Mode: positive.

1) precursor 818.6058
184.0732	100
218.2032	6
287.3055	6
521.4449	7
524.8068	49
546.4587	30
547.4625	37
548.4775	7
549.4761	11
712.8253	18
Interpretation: Lipid: PC O-40:7 (C48H84NO7P, [M+H]+). Observed at 1326 s.

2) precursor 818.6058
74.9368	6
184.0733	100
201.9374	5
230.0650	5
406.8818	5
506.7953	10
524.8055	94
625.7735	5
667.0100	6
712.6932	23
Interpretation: Level 3: PC O-40:7 | C48H84NO7P | [M+H]+. Observed at 1323 s.

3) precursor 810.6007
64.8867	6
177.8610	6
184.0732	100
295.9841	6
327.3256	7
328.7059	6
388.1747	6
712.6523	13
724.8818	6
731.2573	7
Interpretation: Peaks explained: 327.3256 C21H43O2+, 184.0732 C5H15NO4P+. [M+H]+ of PC 38:4, C46H84NO8P (rule-based lipid annotation). Observed at 1307 s.

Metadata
Source: Saccharomyces cerevisiae
MS platform: Q Exactive
Material: yeast lipid extract spiked with target lipid standards
Method: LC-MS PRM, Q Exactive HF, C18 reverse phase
Dataset: MetaboLights MTBLS1376 - GNPS LipidCreator workbench to probe the lipidomic landscape - Targeted lipidomics analysis of S. cerevisiae to determine true and false identification
Repository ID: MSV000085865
